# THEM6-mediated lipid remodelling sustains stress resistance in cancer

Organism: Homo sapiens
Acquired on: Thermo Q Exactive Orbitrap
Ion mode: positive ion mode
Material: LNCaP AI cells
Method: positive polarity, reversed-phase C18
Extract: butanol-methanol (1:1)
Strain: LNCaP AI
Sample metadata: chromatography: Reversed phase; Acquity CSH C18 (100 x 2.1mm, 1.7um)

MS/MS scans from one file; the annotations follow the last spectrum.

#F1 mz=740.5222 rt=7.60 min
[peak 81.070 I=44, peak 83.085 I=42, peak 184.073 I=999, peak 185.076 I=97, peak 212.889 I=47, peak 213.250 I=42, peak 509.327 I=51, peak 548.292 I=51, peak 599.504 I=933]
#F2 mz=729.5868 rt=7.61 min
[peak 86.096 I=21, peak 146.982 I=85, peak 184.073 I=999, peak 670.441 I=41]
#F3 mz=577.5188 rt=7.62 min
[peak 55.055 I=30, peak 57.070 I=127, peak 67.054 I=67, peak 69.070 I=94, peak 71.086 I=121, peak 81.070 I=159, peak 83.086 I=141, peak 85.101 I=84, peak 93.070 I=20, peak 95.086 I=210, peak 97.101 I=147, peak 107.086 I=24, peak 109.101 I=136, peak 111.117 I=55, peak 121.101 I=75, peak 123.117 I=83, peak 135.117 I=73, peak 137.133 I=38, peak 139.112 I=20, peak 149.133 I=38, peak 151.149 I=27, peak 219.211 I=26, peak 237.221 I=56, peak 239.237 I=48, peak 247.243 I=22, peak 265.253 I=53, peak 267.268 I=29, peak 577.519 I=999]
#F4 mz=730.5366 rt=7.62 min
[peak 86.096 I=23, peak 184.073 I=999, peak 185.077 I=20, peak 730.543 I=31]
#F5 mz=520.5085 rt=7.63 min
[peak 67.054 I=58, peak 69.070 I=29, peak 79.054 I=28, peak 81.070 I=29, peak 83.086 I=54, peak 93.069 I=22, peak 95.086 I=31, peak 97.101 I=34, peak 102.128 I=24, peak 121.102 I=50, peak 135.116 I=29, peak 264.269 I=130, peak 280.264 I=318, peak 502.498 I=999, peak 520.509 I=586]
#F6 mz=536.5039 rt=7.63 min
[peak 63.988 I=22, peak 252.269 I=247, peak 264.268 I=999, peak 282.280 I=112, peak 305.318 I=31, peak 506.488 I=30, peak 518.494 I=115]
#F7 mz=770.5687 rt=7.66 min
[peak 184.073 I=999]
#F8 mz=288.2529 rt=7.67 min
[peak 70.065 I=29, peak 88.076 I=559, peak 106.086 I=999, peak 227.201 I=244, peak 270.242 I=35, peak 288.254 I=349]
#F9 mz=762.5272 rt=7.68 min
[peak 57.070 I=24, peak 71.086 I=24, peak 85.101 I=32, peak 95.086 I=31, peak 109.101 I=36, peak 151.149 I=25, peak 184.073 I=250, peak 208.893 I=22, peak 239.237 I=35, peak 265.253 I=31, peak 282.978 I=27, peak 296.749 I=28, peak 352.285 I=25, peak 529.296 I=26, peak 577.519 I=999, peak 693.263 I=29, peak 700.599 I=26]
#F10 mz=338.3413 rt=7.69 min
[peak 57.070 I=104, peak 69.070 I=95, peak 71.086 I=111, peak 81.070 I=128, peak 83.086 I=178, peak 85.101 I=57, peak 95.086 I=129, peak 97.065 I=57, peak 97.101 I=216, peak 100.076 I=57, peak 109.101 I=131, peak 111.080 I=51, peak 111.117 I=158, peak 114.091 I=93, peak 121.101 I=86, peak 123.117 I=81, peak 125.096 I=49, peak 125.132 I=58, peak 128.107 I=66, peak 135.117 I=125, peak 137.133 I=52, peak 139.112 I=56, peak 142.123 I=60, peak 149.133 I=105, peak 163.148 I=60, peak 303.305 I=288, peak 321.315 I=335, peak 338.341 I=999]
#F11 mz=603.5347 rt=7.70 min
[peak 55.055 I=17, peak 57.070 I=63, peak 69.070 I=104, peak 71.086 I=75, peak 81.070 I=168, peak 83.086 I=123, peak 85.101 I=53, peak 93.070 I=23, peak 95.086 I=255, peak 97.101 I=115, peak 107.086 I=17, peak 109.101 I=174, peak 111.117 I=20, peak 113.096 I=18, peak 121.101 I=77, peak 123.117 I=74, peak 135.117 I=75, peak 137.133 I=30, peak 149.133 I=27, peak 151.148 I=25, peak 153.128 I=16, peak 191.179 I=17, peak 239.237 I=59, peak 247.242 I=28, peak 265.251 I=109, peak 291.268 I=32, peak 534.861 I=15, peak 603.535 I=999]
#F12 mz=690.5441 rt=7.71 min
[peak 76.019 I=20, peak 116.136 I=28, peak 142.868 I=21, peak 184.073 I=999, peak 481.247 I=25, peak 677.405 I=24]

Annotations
F1 (740.5222): The ion is C41H75NO8P+. Likely class: Glycerophospholipids.
Annotated peaks: m/z 81.070 C6H9+; m/z 83.085 C6H11+; m/z 184.073 C5H15NO4P+; m/z 599.504 C39H67O4+
F2 (729.5868): [M+H]+ of SM 36:2;O2, C41H81N2O6P.
Annotated peaks: m/z 184.073 C5H15NO4P+
F3 (577.5188): The ion is C37H69O4+. Likely class: Glycerolipids.
Annotated peaks: m/z 55.055 C4H7+; m/z 57.070 C4H9+; m/z 67.054 C5H7+; m/z 69.070 C5H9+; m/z 71.086 C5H11+; m/z 81.070 C6H9+; m/z 83.086 C6H11+; m/z 85.101 C6H13+; m/z 93.070 C7H9+; m/z 95.086 C7H11+; m/z 97.101 C7H13+; m/z 107.086 C8H11+; m/z 109.101 C8H13+; m/z 111.117 C8H15+; m/z 121.101 C9H13+; m/z 123.117 C9H15+; m/z 135.117 C10H15+; m/z 137.133 C10H17+; m/z 139.112 C9H15O+; m/z 149.133 C11H17+; m/z 151.149 C11H19+; m/z 219.211 C16H27+; m/z 237.221 C16H29O+; m/z 239.237 C16H31O+; m/z 247.243 C18H31+; m/z 265.253 C18H33O+; m/z 267.268 C18H35O+; m/z 577.519 C37H69O4+ precursor
F4 (730.5366): The ion is C40H77NO8P+. Likely class: Glycerophospholipids.
Annotated peaks: m/z 184.073 C5H15NO4P+; m/z 730.543 C40H77NO8P+ precursor
F5 (520.5085): The ion is C34H66NO2+.
Annotated peaks: m/z 67.054 C5H7+; m/z 83.086 C6H11+; m/z 121.102 C9H13+; m/z 264.269 C18H34N+; m/z 280.264 C18H34NO+; m/z 502.498 C34H64NO+ (H2O lost); m/z 520.509 C34H66NO2+ precursor
F6 (536.5039): Fragments are those of a ceramide. Mass fits Cer 18:1;O2/16:1, C34H65NO3, as [M+H]+. Double-bond positions are not determined.
Annotated peaks: m/z 252.269 C17H34N+; m/z 264.268 C18H34N+; m/z 282.280 C18H36NO+; m/z 518.494 C34H64NO2+ (H2O lost)
F7 (770.5687): Ion C43H81NO8P+, likely [M+H]+ of C43H80NO8P; structure open. Likely class: Glycerophospholipids.
Annotated peaks: m/z 184.073 C5H15NO4P+
F8 (288.2529): [M+H]+ of Lauryl diethanolamide (C16H33NO3); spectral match. CCCCCCCCCCCC(=O)N(CCO)CCO Chain isomers are possible. Compound class: Lipids and lipid-like molecules / Fatty Acyls.
Annotated peaks: m/z 70.065 C4H8N+; m/z 88.076 C4H10NO+; m/z 106.086 C4H12NO2+; m/z 227.201 C14H27O2+ (C2H7NO lost); m/z 270.242 C16H32NO2+ (H2O lost); m/z 288.254 C16H34NO3+ precursor
F9 (762.5272): PS 34:1, C40H76NO10P, [M+H]+; phosphatidylserine by its class-specific fragments.
Annotated peaks: m/z 577.519 C37H69O4+
F10 (338.3413): [M+H]+ of FA 22:1 amide, C22H43NO; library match, given at the level the spectrum supports. The chain is known only by its carbons and double bonds.
Annotated peaks: m/z 57.070 C4H9+; m/z 69.070 C5H9+; m/z 71.086 C5H11+; m/z 81.070 C6H9+; m/z 83.086 C6H11+; m/z 85.101 C6H13+; m/z 95.086 C7H11+; m/z 97.065 C6H9O+; m/z 97.101 C7H13+; m/z 100.076 C5H10NO+; m/z 109.101 C8H13+; m/z 111.080 C7H11O+; m/z 111.117 C8H15+; m/z 114.091 C6H12NO+; m/z 121.101 C9H13+; m/z 123.117 C9H15+; m/z 125.096 C8H13O+; m/z 125.132 C9H17+; m/z 128.107 C7H14NO+; m/z 135.117 C10H15+; m/z 137.133 C10H17+; m/z 139.112 C9H15O+; m/z 142.123 C8H16NO+; m/z 149.133 C11H17+; m/z 163.148 C12H19+; m/z 303.305 C22H39+ (H2O + NH3 lost); m/z 321.315 C22H41O+ (NH3 lost); m/z 338.341 C22H44NO+ precursor
F11 (603.5347): The ion is C39H71O4+. Likely class: Glycerolipids.
Annotated peaks: m/z 55.055 C4H7+; m/z 57.070 C4H9+; m/z 69.070 C5H9+; m/z 71.086 C5H11+; m/z 81.070 C6H9+; m/z 83.086 C6H11+; m/z 85.101 C6H13+; m/z 93.070 C7H9+; m/z 95.086 C7H11+; m/z 97.101 C7H13+; m/z 107.086 C8H11+; m/z 109.101 C8H13+; m/z 111.117 C8H15+; m/z 113.096 C7H13O+; m/z 121.101 C9H13+; m/z 123.117 C9H15+; m/z 135.117 C10H15+; m/z 137.133 C10H17+; m/z 149.133 C11H17+; m/z 151.148 C11H19+; m/z 153.128 C10H17O+; m/z 191.179 C14H23+; m/z 239.237 C16H31O+; m/z 247.242 C18H31+; m/z 291.268 C20H35O+; m/z 603.535 C39H71O4+ precursor
F12 (690.5441): Lipid: PC O-30:1 (C38H76NO7P, [M+H]+).
Annotated peaks: m/z 184.073 C5H15NO4P+
